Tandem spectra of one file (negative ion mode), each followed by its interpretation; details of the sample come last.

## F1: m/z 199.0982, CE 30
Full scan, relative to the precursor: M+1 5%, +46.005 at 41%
> 10 %: [111.0825 [C7H11O- loss of C3H4O3], 131.0358 [C5H7O4- loss of C5H8], 137.0979 [C9H13O- loss of CH2O3], 155.0723 [C8H11O3- loss of C2H4O], 155.1086 [C9H15O2- loss of CO2], 199.0981 [C10H15O4- precursor]]
≤ 10 %: [59.0136 [C2H3O2- loss of C8H12O2], 69.8979, 71.0139, 74.9683, 87.0094 [C3H3O3- loss of C7H12O], 113.0253, 129.1502, 132.0307, 137.0616 [C8H9O2- loss of C2H6O2], 156.0301, 156.1118, 156.1397, 181.0878 [C10H13O3- loss of H2O]]
What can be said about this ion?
C10H15O4-; most likely C10H16O4 as [M-H]-. No structure assigned. Confidence 0.93. Retention 1732 s.
Structure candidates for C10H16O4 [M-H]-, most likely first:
- 0.05 2,7-dimethyloct-4-enedioic acid, CC(CC=CCC(C)C(=O)O)C(=O)O
- 0.05 2,6R-Dimethyl-2E-octen-1,8-dioic acid, CC(=CCCC(C)CC(=O)O)C(=O)O
- 0.90 other

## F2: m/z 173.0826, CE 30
> 10 %: [59.0136 [C2H3O2- loss of C6H10O2], 87.0094 [C3H3O3- loss of C5H10O], 111.0462 [C6H7O2- loss of C2H6O2], 111.0826 [C7H11O- loss of CH2O3], 129.0567 [C6H9O3- loss of C2H4O], 129.0931 [C7H13O2- loss of CO2], 155.0359, 173.0826 [C8H13O4- precursor]]
≤ 10 %: [57.0343 [C3H5O- loss of C5H8O3], 71.0139, 73.0296 [C3H5O2- loss of C5H8O2], 83.0506 [C5H7O- loss of C3H6O3], 85.0300 [C4H5O2- loss of C4H8O2], 85.0665, 99.0461 [C5H7O2- loss of C3H6O2], 112.0860, 115.0410, 127.0410 [C6H7O3- loss of C2H6O], 127.1139, 132.9915, 145.0515 [C6H9O4- loss of C2H4], 152.9978]
Best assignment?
C8H13O4-; most likely C8H14O4 as [M-H]-. No structure assigned. Confidence 0.90. Retention 1569 s.

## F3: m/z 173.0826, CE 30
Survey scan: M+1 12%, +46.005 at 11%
> 10 %: [59.0137 [C2H3O2- loss of C6H10O2], 61.9883, 68.9160, 87.0094 [C3H3O3- loss of C5H10O], 111.0463, 111.0825 [C7H11O- loss of CH2O3], 129.0567 [C6H9O3- loss of C2H4O], 129.0932 [C7H13O2- loss of CO2], 155.0359, 173.0826 [C8H13O4- precursor]]
≤ 10 %: [57.0343 [C3H5O- loss of C5H8O3], 71.0503, 73.0296, 75.0089, 83.0506, 85.0300 [C4H5O2- loss of C4H8O2], 85.0664 [C5H9O- loss of C3H4O3], 104.9548, 112.0858, 115.0410, 127.1138, 132.9916, 152.9978, 155.0723]
What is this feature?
The ion is C8H13O4-. Confidence 0.90. Retention 1869 s.

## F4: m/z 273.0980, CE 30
> 10 %: [57.0343 [C3H5O-], 59.0136 [C2H3O2-], 87.0094 [C3H3O3- loss of C9H14O4], 111.0825 [C7H11O- loss of C5H6O6], 169.0091, 169.0879 [C9H13O3- loss of C3H4O4], 189.0153, 213.0774 [C10H13O5- loss of C2H4O2], 273.0982 [C12H17O7- precursor]]
≤ 10 %: [71.0139, 85.0301, 92.9964, 97.0668, 99.0460 [C5H7O2- loss of C7H10O5], 113.0617 [C6H9O2- loss of C6H8O5], 125.0616 [C7H9O2- loss of C5H8O5], 125.0978 [C8H13O- loss of C4H4O6], 142.9936, 143.0720 [C7H11O3- loss of C5H6O4], 155.0719, 180.9900, 185.0826 [C9H13O4- loss of C3H4O3], 187.0978, 192.9920, 212.9983, 231.0873 [C10H15O6- loss of C2H2O], 232.9848, 255.1237]
What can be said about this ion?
The ion is C12H17O7-. Confidence 0.99. Retention 1568 s.

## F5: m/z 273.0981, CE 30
> 10 %: [57.0343 [C3H5O-], 59.0136 [C2H3O2-], 69.8852, 87.0094 [C3H3O3- loss of C9H14O4], 169.0092, 213.0774 [C10H13O5- loss of C2H4O2], 273.0977 [C12H17O7- precursor]]
≤ 10 %: [69.8871, 71.0138 [C3H3O2-], 83.0507 [C5H7O- loss of C7H10O6], 97.0670, 102.1149, 112.0690, 113.0620, 125.0980 [C8H13O- loss of C4H4O6], 127.0410 [C6H7O3- loss of C6H10O4], 151.0774 [C9H11O2- loss of C3H6O5], 165.8469, 169.0881 [C9H13O3- loss of C3H4O4], 189.0153, 207.1358, 228.9908]
What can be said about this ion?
The ion is C12H17O7-. Confidence 0.99. Retention 1908 s.

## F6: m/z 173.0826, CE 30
> 10 %: [59.0136 [C2H3O2- loss of C6H10O2], 85.0300 [C4H5O2- loss of C4H8O2], 87.0094 [C3H3O3- loss of C5H10O], 111.0462 [C6H7O2- loss of C2H6O2], 111.0825 [C7H11O- loss of CH2O3], 129.0568 [C6H9O3- loss of C2H4O], 155.0359, 173.0826 [C8H13O4- precursor]]
≤ 10 %: [57.0343 [C3H5O- loss of C5H8O3], 71.0139, 73.0296 [C3H5O2- loss of C5H8O2], 83.0506 [C5H7O- loss of C3H6O3], 85.0664 [C5H9O- loss of C3H4O3], 112.0859, 115.0410, 127.0410 [C6H7O3- loss of C2H6O], 127.1140, 129.0931 [C7H13O2- loss of CO2], 132.9917, 145.0516 [C6H9O4- loss of C2H4], 152.9978]
Annotation?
C8H13O4-; most likely C8H14O4 as [M-H]-. No structure assigned. Confidence 0.90. Retention 1701 s.

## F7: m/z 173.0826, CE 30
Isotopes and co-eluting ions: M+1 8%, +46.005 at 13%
> 10 %: [59.0137 [C2H3O2- loss of C6H10O2], 61.9882, 87.0093 [C3H3O3- loss of C5H10O], 111.0462 [C6H7O2- loss of C2H6O2], 111.0825 [C7H11O- loss of CH2O3], 129.0567 [C6H9O3- loss of C2H4O], 155.0359, 173.0826 [C8H13O4- precursor]]
≤ 10 %: [57.0343 [C3H5O- loss of C5H8O3], 71.0139 [C3H3O2- loss of C5H10O2], 83.0507 [C5H7O- loss of C3H6O3], 85.0300 [C4H5O2- loss of C4H8O2], 85.0664 [C5H9O- loss of C3H4O3], 89.0249, 104.9548, 105.0204, 112.0858, 115.0411 [C5H7O3- loss of C3H6O], 127.0410 [C6H7O3- loss of C2H6O], 129.0931 [C7H13O2- loss of CO2], 132.9916, 145.0516, 152.9852, 152.9978]
What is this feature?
The ion is C8H13O4-. Confidence 0.90. Retention 1769 s.

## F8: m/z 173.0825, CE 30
> 10 %: [59.0137 [C2H3O2- loss of C6H10O2], 87.0094 [C3H3O3- loss of C5H10O], 111.0461 [C6H7O2- loss of C2H6O2], 111.0826 [C7H11O- loss of CH2O3], 129.0567 [C6H9O3- loss of C2H4O], 129.0933, 155.0358, 173.0826 [C8H13O4- precursor]]
≤ 10 %: [57.0343 [C3H5O- loss of C5H8O3], 73.0296, 83.0507 [C5H7O- loss of C3H6O3], 85.0301 [C4H5O2- loss of C4H8O2], 99.0462, 112.0859, 115.0411, 127.1138, 132.9917, 152.9977]
Which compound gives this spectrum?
C8H13O4-; most likely C8H14O4 as [M-H]-. No structure assigned. Confidence 0.90. Retention 1497 s.

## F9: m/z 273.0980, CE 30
> 10 %: [57.0343 [C3H5O-], 59.0137 [C2H3O2-], 87.0093 [C3H3O3- loss of C9H14O4], 112.9865, 169.0090, 169.0876 [C9H13O3- loss of C3H4O4], 189.0149, 213.0773 [C10H13O5- loss of C2H4O2], 232.9844, 273.0981 [C12H17O7- precursor]]
≤ 10 %: [71.0139 [C3H3O2-], 73.0296 [C3H5O2-], 85.9865, 97.0668 [C6H9O- loss of C6H8O6], 99.0463, 111.0826 [C7H11O- loss of C5H6O6], 127.0411 [C6H7O3- loss of C6H10O4], 142.9932, 149.0027, 180.9899, 187.0982 [C9H15O4- loss of C3H2O3], 192.9925, 204.9896, 208.9853, 212.9986, 213.1506, 228.9906, 233.0052]
Which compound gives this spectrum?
The ion is C12H17O7-. Confidence 0.99. Retention 1671 s.

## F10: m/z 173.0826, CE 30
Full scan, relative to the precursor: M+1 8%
> 10 %: [59.0137 [C2H3O2- loss of C6H10O2], 61.9882, 87.0094 [C3H3O3- loss of C5H10O], 111.0462 [C6H7O2- loss of C2H6O2], 111.0826 [C7H11O- loss of CH2O3], 129.0568 [C6H9O3- loss of C2H4O], 129.0932 [C7H13O2- loss of CO2], 155.0360, 173.0826 [C8H13O4- precursor]]
≤ 10 %: [57.0343, 83.0506, 85.0301 [C4H5O2- loss of C4H8O2], 85.0665 [C5H9O- loss of C3H4O3], 89.0251, 99.0462 [C5H7O2- loss of C3H6O2], 104.9549, 112.0859, 127.1137, 132.9917, 152.9979, 155.0722]
What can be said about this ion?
The ion is C8H13O4-. Confidence 0.90. Retention 1835 s.

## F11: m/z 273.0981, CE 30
> 10 %: [57.0344 [C3H5O-], 59.0137 [C2H3O2-], 87.0094 [C3H3O3- loss of C9H14O4], 97.0669 [C6H9O- loss of C6H8O6], 127.0408 [C6H7O3- loss of C6H10O4], 142.9934, 169.0090, 169.0877 [C9H13O3- loss of C3H4O4], 189.0149, 212.9984, 213.0773 [C10H13O5- loss of C2H4O2], 273.0981 [C12H17O7- precursor]]
≤ 10 %: [70.9920, 71.0182, 73.0296 [C3H5O2-], 85.0298 [C4H5O2- loss of C8H12O5], 111.0828, 126.0422, 133.0805, 145.0516 [C6H9O4- loss of C6H8O3], 155.0718 [C8H11O3- loss of C4H6O4], 182.8513, 204.9899, 208.9842, 228.9914, 232.9846, 233.0044, 253.0096]
Identity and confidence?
The ion is C12H17O7-. Confidence 0.99. Retention 1636 s.

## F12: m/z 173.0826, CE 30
> 10 %: [59.0137 [C2H3O2- loss of C6H10O2], 87.0094 [C3H3O3- loss of C5H10O], 111.0462 [C6H7O2- loss of C2H6O2], 111.0826 [C7H11O- loss of CH2O3], 129.0568 [C6H9O3- loss of C2H4O], 155.0359, 173.0826 [C8H13O4- precursor]]
≤ 10 %: [57.0343 [C3H5O- loss of C5H8O3], 61.9882, 69.8944, 71.0139 [C3H3O2- loss of C5H10O2], 73.0297 [C3H5O2- loss of C5H8O2], 83.0507 [C5H7O- loss of C3H6O3], 85.0301 [C4H5O2- loss of C4H8O2], 85.0664 [C5H9O- loss of C3H4O3], 99.0462 [C5H7O2- loss of C3H6O2], 104.9547, 112.0859, 127.1139, 129.0933, 132.9918, 145.0516 [C6H9O4- loss of C2H4], 152.9978]
Identity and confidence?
C8H13O4-; most likely C8H14O4 as [M-H]-. No structure assigned. Confidence 0.90. Retention 1602 s.

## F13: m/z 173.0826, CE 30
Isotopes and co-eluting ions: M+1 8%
> 10 %: [59.0137 [C2H3O2- loss of C6H10O2], 87.0094 [C3H3O3- loss of C5H10O], 111.0462 [C6H7O2- loss of C2H6O2], 111.0825 [C7H11O- loss of CH2O3], 129.0567 [C6H9O3- loss of C2H4O], 155.0358, 173.0826 [C8H13O4- precursor]]
≤ 10 %: [57.0343, 61.9881, 71.0140, 71.0347, 83.0507 [C5H7O- loss of C3H6O3], 85.0300 [C4H5O2- loss of C4H8O2], 112.0859, 129.0932, 152.9980, 155.0722]
Which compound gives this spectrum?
C8H13O4-; most likely C8H14O4 as [M-H]-. No structure assigned. Confidence 0.90. Retention 1735 s.

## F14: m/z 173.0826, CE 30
> 10 %: [59.0136 [C2H3O2- loss of C6H10O2], 85.0300 [C4H5O2- loss of C4H8O2], 87.0094 [C3H3O3- loss of C5H10O], 111.0462 [C6H7O2- loss of C2H6O2], 111.0825 [C7H11O- loss of CH2O3], 129.0568 [C6H9O3- loss of C2H4O], 129.0931 [C7H13O2- loss of CO2], 155.0359, 173.0826 [C8H13O4- precursor]]
≤ 10 %: [57.0343 [C3H5O- loss of C5H8O3], 73.0297, 83.0507 [C5H7O- loss of C3H6O3], 99.0462 [C5H7O2- loss of C3H6O2], 112.0858, 115.0410, 127.0409 [C6H7O3- loss of C2H6O], 127.1139, 129.0203 [C5H5O4- loss of C3H8], 132.9915, 145.0513 [C6H9O4- loss of C2H4]]
Best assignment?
C8H13O4-; most likely C8H14O4 as [M-H]-. No structure assigned. Confidence 0.90. Retention 1636 s.

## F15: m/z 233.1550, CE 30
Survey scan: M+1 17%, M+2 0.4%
> 10 %: [233.1549 [C15H21O2- precursor]]
≤ 10 %: [83.0507 [C5H7O- loss of C10H14O], 115.9218, 116.9219]
Which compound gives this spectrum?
The ion is C15H21O2-. Confidence 0.98. Retention 1679 s.

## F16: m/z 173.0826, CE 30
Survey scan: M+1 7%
> 10 %: [59.0136 [C2H3O2- loss of C6H10O2], 87.0094 [C3H3O3- loss of C5H10O], 111.0462 [C6H7O2- loss of C2H6O2], 111.0825 [C7H11O- loss of CH2O3], 129.0568 [C6H9O3- loss of C2H4O], 155.0360, 173.0826 [C8H13O4- precursor]]
≤ 10 %: [57.0343 [C3H5O- loss of C5H8O3], 61.9883, 71.0138, 71.0319, 73.0296 [C3H5O2- loss of C5H8O2], 83.0507 [C5H7O- loss of C3H6O3], 85.0300 [C4H5O2- loss of C4H8O2], 85.0664, 99.0462 [C5H7O2- loss of C3H6O2], 104.9548, 105.0201, 112.0861, 115.0411, 129.0933, 145.0514]
What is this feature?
C8H13O4-; most likely C8H14O4 as [M-H]-. No structure assigned. Confidence 0.90. Retention 1802 s.

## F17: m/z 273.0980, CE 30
> 10 %: [57.0343 [C3H5O-], 59.0136 [C2H3O2-], 87.0094 [C3H3O3- loss of C9H14O4], 169.0091, 169.0879 [C9H13O3- loss of C3H4O4], 189.0150, 213.0774 [C10H13O5- loss of C2H4O2], 273.0980 [C12H17O7- precursor]]
≤ 10 %: [73.0297 [C3H5O2-], 85.0301 [C4H5O2- loss of C8H12O5], 87.0458, 97.0668 [C6H9O- loss of C6H8O6], 111.0825 [C7H11O- loss of C5H6O6], 113.0618 [C6H9O2- loss of C6H8O5], 125.0620, 127.0410 [C6H7O3- loss of C6H10O4], 142.9933, 143.0723 [C7H11O3- loss of C5H6O4], 155.0728, 187.0983 [C9H15O4- loss of C3H2O3], 208.9847, 211.1346, 212.9985, 226.9981, 229.1081, 231.0878 [C10H15O6- loss of C2H2O], 232.9848, 255.0876]
Annotation?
The ion is C12H17O7-. Confidence 0.99. Retention 1510 s.

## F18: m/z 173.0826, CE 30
> 10 %: [57.0343 [C3H5O- loss of C5H8O3], 59.0136 [C2H3O2- loss of C6H10O2], 85.0300 [C4H5O2- loss of C4H8O2], 87.0094 [C3H3O3- loss of C5H10O], 111.0462 [C6H7O2- loss of C2H6O2], 111.0826 [C7H11O- loss of CH2O3], 129.0567 [C6H9O3- loss of C2H4O], 155.0359, 173.0826 [C8H13O4- precursor]]
≤ 10 %: [71.0139, 73.0296 [C3H5O2- loss of C5H8O2], 75.0089, 83.0507 [C5H7O- loss of C3H6O3], 85.0664 [C5H9O- loss of C3H4O3], 99.0462 [C5H7O2- loss of C3H6O2], 112.0860, 115.0409, 127.0410 [C6H7O3- loss of C2H6O], 127.1137, 129.0206, 129.0931 [C7H13O2- loss of CO2], 132.9917, 145.0515 [C6H9O4- loss of C2H4], 152.9978]
Best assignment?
C8H13O4-; most likely C8H14O4 as [M-H]-. No structure assigned. Confidence 0.90. Retention 1667 s.

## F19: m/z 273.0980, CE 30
> 10 %: [57.0343 [C3H5O-], 59.0137 [C2H3O2-], 87.0094 [C3H3O3- loss of C9H14O4], 113.0621, 169.0090, 169.0876 [C9H13O3- loss of C3H4O4], 189.0149, 213.0774 [C10H13O5- loss of C2H4O2], 273.0982 [C12H17O7- precursor]]
≤ 10 %: [71.0140 [C3H3O2-], 73.0296 [C3H5O2-], 82.9655, 92.9965, 111.0825 [C7H11O- loss of C5H6O6], 125.0981 [C8H13O- loss of C4H4O6], 127.0410 [C6H7O3- loss of C6H10O4], 142.9937, 143.0720 [C7H11O3- loss of C5H6O4], 167.0723 [C9H11O3- loss of C3H6O4], 187.0993, 201.0772 [C9H13O5- loss of C3H4O2], 204.9734, 208.9847, 212.9986, 228.9907, 231.0882 [C10H15O6- loss of C2H2O], 232.9854, 252.9909]
Annotation?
The ion is C12H17O7-. Confidence 0.99. Retention 1602 s.

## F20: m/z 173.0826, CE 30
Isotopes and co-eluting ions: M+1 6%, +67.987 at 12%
> 10 %: [59.0137 [C2H3O2- loss of C6H10O2], 87.0094 [C3H3O3- loss of C5H10O], 111.0462 [C6H7O2- loss of C2H6O2], 111.0826 [C7H11O- loss of CH2O3], 129.0568 [C6H9O3- loss of C2H4O], 155.0359, 173.0826 [C8H13O4- precursor]]
≤ 10 %: [57.0344 [C3H5O- loss of C5H8O3], 71.0139, 71.0502, 73.0296 [C3H5O2- loss of C5H8O2], 83.0508 [C5H7O- loss of C3H6O3], 85.0300 [C4H5O2- loss of C4H8O2], 85.0665, 99.0462, 112.0860, 127.0413, 127.1139, 129.0933, 132.9917, 145.0515 [C6H9O4- loss of C2H4], 152.9977]
What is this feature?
C8H13O4-; most likely C8H14O4 as [M-H]-. No structure assigned. Confidence 0.90. Retention 1532 s.

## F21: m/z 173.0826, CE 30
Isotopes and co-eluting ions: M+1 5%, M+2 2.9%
> 10 %: [59.0137 [C2H3O2- loss of C6H10O2], 87.0094 [C3H3O3- loss of C5H10O], 111.0462 [C6H7O2- loss of C2H6O2], 111.0825 [C7H11O- loss of CH2O3], 129.0567 [C6H9O3- loss of C2H4O], 155.0359, 173.0826 [C8H13O4- precursor]]
≤ 10 %: [57.0343 [C3H5O- loss of C5H8O3], 61.9881, 73.0295, 83.0507, 85.0301 [C4H5O2- loss of C4H8O2], 104.9549, 112.0857, 115.0410 [C5H7O3- loss of C3H6O], 127.1139, 129.0931 [C7H13O2- loss of CO2], 132.9914, 152.9978, 155.0723 [C8H11O3- loss of H2O]]
What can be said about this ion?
C8H13O4-; most likely C8H14O4 as [M-H]-. No structure assigned. Confidence 0.90. Retention 1902 s.

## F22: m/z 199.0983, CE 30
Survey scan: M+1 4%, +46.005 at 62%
> 10 %: [111.0825 [C7H11O- loss of C3H4O3], 155.0723 [C8H11O3- loss of C2H4O], 155.1086 [C9H15O2- loss of CO2], 199.0981 [C10H15O4- precursor]]
≤ 10 %: [53.0678, 59.0136, 73.0297, 74.9329, 87.0458, 127.0410, 137.0980 [C9H13O- loss of CH2O3], 156.1116, 158.1189, 178.9935, 181.0879 [C10H13O3- loss of H2O]]
What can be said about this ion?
C10H15O4-; most likely C10H16O4 as [M-H]-. No structure assigned. Confidence 0.95. Retention 1655 s.
Structure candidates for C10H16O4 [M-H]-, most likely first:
- 0.05 2,7-dimethyloct-4-enedioic acid, CC(CC=CCC(C)C(=O)O)C(=O)O
- 0.05 2,6R-Dimethyl-2E-octen-1,8-dioic acid, CC(=CCCC(C)CC(=O)O)C(=O)O
- 0.90 other

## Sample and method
Source: Homo sapiens
Mass spectrometer: Thermo Q Exactive Orbitrap
Run details: strain: MiaPaCa-2; material: pancreatic cancer cells; extract: methanol/MTBE/water lipid extraction (upper MTBE phase); chromatography: Reversed phase; Cadenza CD-C18 HPLC column (3.0 μm) 2.0 mm i.d. x 150 mm length (Imtakt, CD025)
Project: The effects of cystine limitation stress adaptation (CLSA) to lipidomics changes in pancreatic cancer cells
